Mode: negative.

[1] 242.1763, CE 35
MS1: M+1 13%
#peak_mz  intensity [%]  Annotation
52.9073  9
59.0134  48  C2H3O2-
61.9881  13
68.9954  39
69.0499  9
78.9184  31
112.9849  29
150.1559  11
162.0553  50
181.1591  81  C12H21O- loss of CH3NO2
211.1382  12
225.1489  58  C13H21O3- loss of NH3
242.1753  100  C13H24NO3- precursor
Result: The ion is C13H24NO3-. It comes off at 2.8 min.

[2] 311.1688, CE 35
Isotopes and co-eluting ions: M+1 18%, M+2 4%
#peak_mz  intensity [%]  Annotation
68.9954  2
79.9570  3
112.9851  4
119.0497  3
170.0036  3
183.0114  100  C8H7O3S-
184.0192  21  C8H8O3S-•
197.0269  4  C9H9O3S-
198.0347  3
311.1678  79  C17H27O3S- precursor
Result: Likely formula C17H28O3S ([M-H]-, ion C17H27O3S-). Class: Benzene and substituted derivatives. It comes off at 2.8 min.
Candidates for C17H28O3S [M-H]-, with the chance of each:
- 4-undecan-3-ylbenzenesulfonic acid, CCCCCCCCC(CC)c1ccc(S(=O)(=O)O)cc1: 13%
- 4-undecan-6-ylbenzenesulfonic acid, CCCCCC(CCCCC)c1ccc(S(=O)(=O)O)cc1: 11%
- C11-LAS, CCCCCCC(CCCC)c1ccc(S(=O)(=O)O)cc1: 7%
- 4-undecan-2-ylbenzenesulfonic acid, CCCCCCCCCC(C)c1ccc(S(=O)(=O)O)cc1: 7%
- none of these: 62%

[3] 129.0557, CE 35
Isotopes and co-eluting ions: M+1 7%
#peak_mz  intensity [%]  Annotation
41.0029  37  C2HO- loss of C4H8O2
41.9981  98
43.0186  13  C2H3O- loss of C4H6O2
57.0342  100  C3H5O- loss of C3H4O2
57.0358  23
59.0135  26  C2H3O2- loss of C4H6O
67.0185  56  C4H3O- loss of C2H6O2
67.0204  17
85.0291  40  C4H5O2- loss of C2H4O
85.0654  34  C5H9O- loss of CO2
94.0181  14
111.0447  22  C6H7O2- loss of H2O
129.0551  56  C6H9O3- precursor
Result: The ion is C6H9O3-. It comes off at 2.8 min.

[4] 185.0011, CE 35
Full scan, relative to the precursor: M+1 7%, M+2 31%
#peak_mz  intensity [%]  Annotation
126.9950  100  C6H4ClO- loss of C2H2O2
Result: Likely formula C8H7ClO3 ([M-H]-, ion C8H6ClO3-). It comes off at 2.8 min.
Candidates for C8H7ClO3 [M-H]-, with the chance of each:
- 4-Chlorophenoxyacetic Acid, O=C(O)COc1ccc(Cl)cc1: 41%
- 2-chlorophenoxyacetic acid, O=C(O)COc1ccccc1Cl: 10%
- 3-Chlorophenoxyacetic acid, O=C(O)COc1cccc(Cl)c1: 7%
- none of these: 42%

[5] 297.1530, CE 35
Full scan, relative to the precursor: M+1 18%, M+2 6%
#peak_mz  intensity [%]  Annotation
53.8919  2
57.0343  3
59.0134  7  C2H3O2-
78.9587  12
79.9571  3
119.0501  3
133.1444  2
135.0306  40
149.0089  3
181.9460  2
183.0113  100  C8H7O3S-
184.0193  18  C8H8O3S-•
197.0271  3
224.1514  3
277.7056  2
297.1519  90  C16H25O3S- precursor
Result: Likely formula C16H26O3S ([M-H]-, ion C16H25O3S-). Class: Benzene and substituted derivatives. It comes off at 2.8 min.
Candidates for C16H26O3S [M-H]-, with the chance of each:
- 4-decan-2-ylbenzenesulfonic acid, CCCCCCCCC(C)c1ccc(S(=O)(=O)O)cc1: 6%
- 4-decan-3-ylbenzenesulfonic acid, CCCCCCCC(CC)c1ccc(S(=O)(=O)O)cc1: 6%
- none of these: 88%

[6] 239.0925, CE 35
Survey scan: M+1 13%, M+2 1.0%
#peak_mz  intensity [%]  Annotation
59.0134  20  C2H3O2-
61.9880  5
69.0343  4
71.0136  4
74.9903  18
91.0216  19
93.0009  11
97.0655  4
107.0498  6  C7H7O-
135.0810  7  C9H11O-
149.0091  6
149.0966  7  C10H13O- loss of C2H2O4
151.1122  100  C10H15O- loss of C2O4
167.1438  3
195.1019  95  C11H15O3- loss of CO2
195.1384  7
223.0276  21
239.0915  5  C12H15O5- precursor
Result: Likely formula C12H16O5 ([M-H]-, ion C12H15O5-). It comes off at 2.8 min.
Candidates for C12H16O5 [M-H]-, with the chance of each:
- CMPF, CCCc1oc(CCC(=O)O)c(C(=O)O)c1C: 30%
- 2-carboxyethyl-5-furanpentanoic acid, O=C(O)CCCCc1ccc(CCC(=O)O)o1: 4%
- 5-(2-carboxyethyl)-3-methyl-4-propylfuran-2-carboxylic acid, CCCc1c(CCC(=O)O)oc(C(=O)O)c1C: 4%
- none of these: 62%

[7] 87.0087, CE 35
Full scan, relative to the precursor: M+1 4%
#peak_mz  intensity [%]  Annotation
41.0029  100  C2HO- loss of CH2O2
41.9982  2
43.0186  2
44.9977  4
59.0134  7  C2H3O2- loss of CO
69.0341  2
87.0083  33  C3H3O3- precursor
Result: The ion is C3H3O3-. It comes off at 2.8 min.

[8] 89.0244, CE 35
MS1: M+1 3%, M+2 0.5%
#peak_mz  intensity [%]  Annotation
41.0029  32  C2HO- loss of CH4O2
43.0185  100  C2H3O- loss of CH2O2
59.0134  3
71.0134  3
89.0239  51  C3H5O3- precursor
Result: The ion is C3H5O3-. It comes off at 2.8 min.

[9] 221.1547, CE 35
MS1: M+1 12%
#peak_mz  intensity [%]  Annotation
59.0134  89  C2H3O2-
63.9310  2
73.0292  6  C3H5O2-
97.0850  3
123.9016  3
149.0606  3
164.0838  8
205.1227  5  C13H17O2- loss of CH4
221.1537  100  C14H21O2- precursor
Result: The ion is C14H21O2-. Class: Benzene and substituted derivatives. It comes off at 2.8 min.

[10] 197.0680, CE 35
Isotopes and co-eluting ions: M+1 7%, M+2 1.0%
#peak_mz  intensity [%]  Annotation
41.9981  100  CNO-
59.0134  26  C2H3O2-
82.0168  3
97.0277  3
97.0402  6  C4H5N2O-
119.0164  3
197.0673  7  C7H9N4O3- precursor
Result: Likely formula C7H10N4O3 ([M-H]-, ion C7H9N4O3-). It comes off at 2.8 min.

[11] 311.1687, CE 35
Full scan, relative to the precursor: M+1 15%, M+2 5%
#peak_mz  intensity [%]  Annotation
68.9953  5
79.9568  3
112.9850  7
119.0496  4  C8H7O-
170.0036  3
183.0113  100  C8H7O3S-
184.0192  22  C8H8O3S-•
197.0271  4  C9H9O3S-
198.0348  2
311.1677  83  C17H27O3S- precursor
Result: Likely formula C17H28O3S ([M-H]-, ion C17H27O3S-). It comes off at 2.9 min.
Candidates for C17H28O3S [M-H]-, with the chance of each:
- 4-undecan-3-ylbenzenesulfonic acid, CCCCCCCCC(CC)c1ccc(S(=O)(=O)O)cc1: 13%
- 4-undecan-6-ylbenzenesulfonic acid, CCCCCC(CCCCC)c1ccc(S(=O)(=O)O)cc1: 11%
- C11-LAS, CCCCCCC(CCCC)c1ccc(S(=O)(=O)O)cc1: 7%
- 4-undecan-2-ylbenzenesulfonic acid, CCCCCCCCCC(C)c1ccc(S(=O)(=O)O)cc1: 7%
- none of these: 62%

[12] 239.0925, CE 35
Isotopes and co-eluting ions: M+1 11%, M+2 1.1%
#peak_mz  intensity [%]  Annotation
59.0135  21  C2H3O2-
61.9880  6
69.0342  4  C4H5O-
71.0135  4  C3H3O2-
74.9903  28
89.0241  4  C3H5O3-
91.0216  24
93.0009  14
97.0656  4  C6H9O-
107.0499  5  C7H7O-
135.0809  7  C9H11O-
149.0090  7
149.0966  5  C10H13O- loss of C2H2O4
151.1122  100  C10H15O- loss of C2O4
195.1019  95  C11H15O3- loss of CO2
195.1391  5
223.0275  25
239.0921  7  C12H15O5- precursor
Result: Likely formula C12H16O5 ([M-H]-, ion C12H15O5-). It comes off at 2.9 min.
Candidates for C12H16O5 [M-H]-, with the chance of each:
- CMPF, CCCc1oc(CCC(=O)O)c(C(=O)O)c1C: 30%
- 2-carboxyethyl-5-furanpentanoic acid, O=C(O)CCCCc1ccc(CCC(=O)O)o1: 4%
- 5-(2-carboxyethyl)-3-methyl-4-propylfuran-2-carboxylic acid, CCCc1c(CCC(=O)O)oc(C(=O)O)c1C: 4%
- none of these: 62%

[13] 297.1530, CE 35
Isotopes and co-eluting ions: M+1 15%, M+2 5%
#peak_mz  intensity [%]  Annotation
59.0135  5  C2H3O2-
78.9586  12
79.9570  6
90.8626  2
95.8890  2
98.9273  2
101.8968  3
119.0498  4  C8H7O-
135.0306  44
136.8442  2
144.9176  2
183.0114  100  C8H7O3S-
184.0192  21  C8H8O3S-•
258.2949  3
297.1520  72  C16H25O3S- precursor
Result: Likely formula C16H26O3S ([M-H]-, ion C16H25O3S-). Class: Benzene and substituted derivatives. It comes off at 2.9 min.
Candidates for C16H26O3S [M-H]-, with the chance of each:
- 4-decan-2-ylbenzenesulfonic acid, CCCCCCCCC(C)c1ccc(S(=O)(=O)O)cc1: 6%
- 4-decan-3-ylbenzenesulfonic acid, CCCCCCCC(CC)c1ccc(S(=O)(=O)O)cc1: 6%
- none of these: 88%

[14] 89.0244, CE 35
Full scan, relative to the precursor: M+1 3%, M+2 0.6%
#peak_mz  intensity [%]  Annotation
41.0029  29  C2HO- loss of CH4O2
43.0185  100  C2H3O- loss of CH2O2
59.0134  4
71.0135  3
89.0239  48  C3H5O3- precursor
Result: The ion is C3H5O3-. It comes off at 2.9 min.

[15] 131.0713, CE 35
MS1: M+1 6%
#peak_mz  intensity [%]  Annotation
41.0029  10  C2HO- loss of C4H10O2
41.9981  3
44.9978  10  CHO2- loss of C5H10O
55.0185  10  C3H3O- loss of C3H8O2
57.0342  17  C3H5O- loss of C3H6O2
59.0134  56  C2H3O2- loss of C4H8O
69.0342  24  C4H5O- loss of C2H6O2
71.0498  10  C4H7O- loss of C2H4O2
83.0499  3
85.0290  16  C4H5O2- loss of C2H6O
85.0654  100  C5H9O- loss of CH2O2
87.0447  85  C4H7O2- loss of C2H4O
113.0602  2
131.0708  31  C6H11O3- precursor
Result: The ion is C6H11O3-. It comes off at 2.9 min.

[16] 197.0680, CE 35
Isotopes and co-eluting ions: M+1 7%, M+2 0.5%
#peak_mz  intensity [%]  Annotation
41.9981  100  CNO-
59.0134  20  C2H3O2-
82.0168  3
97.0277  3
97.0403  7  C4H5N2O-
119.0164  2
197.0672  7  C7H9N4O3- precursor
Result: Likely formula C7H10N4O3 ([M-H]-, ion C7H9N4O3-). It comes off at 2.9 min.

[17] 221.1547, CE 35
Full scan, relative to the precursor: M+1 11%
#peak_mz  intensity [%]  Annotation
59.0134  32  C2H3O2-
73.0292  5  C3H5O2-
76.9566  2
123.9016  3
131.8640  3
137.9777  2
164.0838  6  C10H12O2-•
211.7645  2
221.1537  100  C14H21O2- precursor
Result: Likely formula C14H22O2 ([M-H]-, ion C14H21O2-). It comes off at 2.9 min.
Candidates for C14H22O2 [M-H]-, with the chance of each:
- 2,5-Di-tert-butylhydroquinone, CC(C)(C)c1cc(O)c(C(C)(C)C)cc1O: 33%
- 2,6-Di-tert-butylhydroquinone, CC(C)(C)c1cc(O)cc(C(C)(C)C)c1O: 14%
- none of these: 53%

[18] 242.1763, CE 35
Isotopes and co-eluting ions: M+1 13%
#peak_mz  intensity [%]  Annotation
54.9895  9
59.0135  39  C2H3O2-
61.9879  13
68.9954  44
78.9590  12
92.0021  10
112.9849  18
162.0553  36
181.1591  79  C12H21O- loss of CH3NO2
202.8940  11
224.1650  13  C13H22NO2- loss of H2O
225.1488  52  C13H21O3- loss of NH3
242.1754  100  C13H24NO3- precursor
Result: The ion is C13H24NO3-. It comes off at 2.9 min.

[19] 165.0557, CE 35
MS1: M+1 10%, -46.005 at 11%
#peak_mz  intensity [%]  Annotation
41.9981  38
44.9978  17  CHO2-
65.9982  6
72.9927  100  C2HO3- loss of C7H8
74.0006  8
74.9903  13
79.0172  6
92.0263  17
93.0010  7
93.0341  12
101.0392  19  C8H5- loss of CH2O2 + H2O
117.0340  7  C8H5O- loss of CH4O2
119.0496  74  C8H7O- loss of CH2O2
121.0289  37
122.0356  12
147.0445  89  C9H7O2- loss of H2O
149.0091  14
165.0550  18  C9H9O3- precursor
Result: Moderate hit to 3-phenyllactic acid, OC(=O)C(O)Cc1ccccc1; C9H10O3 as [M-H]-. The formula is firmer than the structure. Compound class: Phenylpropanoids and polyketides / Phenylpropanoic acids. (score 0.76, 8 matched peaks). It comes off at 2.9 min.

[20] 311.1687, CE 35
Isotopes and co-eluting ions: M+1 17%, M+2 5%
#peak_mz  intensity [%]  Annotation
59.0135  2
68.9953  7
79.9570  3
112.9851  7
119.0496  2
170.0036  3
183.0113  100  C8H7O3S-
184.0191  18  C8H8O3S-•
197.0271  5  C9H9O3S-
198.0346  2
311.1678  78  C17H27O3S- precursor
Result: Likely formula C17H28O3S ([M-H]-, ion C17H27O3S-). It comes off at 2.9 min.
Candidates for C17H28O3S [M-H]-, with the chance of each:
- 4-undecan-3-ylbenzenesulfonic acid, CCCCCCCCC(CC)c1ccc(S(=O)(=O)O)cc1: 13%
- 4-undecan-6-ylbenzenesulfonic acid, CCCCCC(CCCCC)c1ccc(S(=O)(=O)O)cc1: 11%
- C11-LAS, CCCCCCC(CCCC)c1ccc(S(=O)(=O)O)cc1: 7%
- 4-undecan-2-ylbenzenesulfonic acid, CCCCCCCCCC(C)c1ccc(S(=O)(=O)O)cc1: 7%
- none of these: 62%

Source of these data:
Organism: Homo sapiens
Acquired on: Thermo Orbitrap Fusion Lumos Tribrid
Preparation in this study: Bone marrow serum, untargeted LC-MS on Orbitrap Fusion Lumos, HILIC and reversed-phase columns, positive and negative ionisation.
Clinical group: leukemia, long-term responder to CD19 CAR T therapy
Material: bone marrow serum
Treatment: CD19 CAR T cell therapy
Method: HILIC negative
Time: day 28 after CAR T infusion
Title: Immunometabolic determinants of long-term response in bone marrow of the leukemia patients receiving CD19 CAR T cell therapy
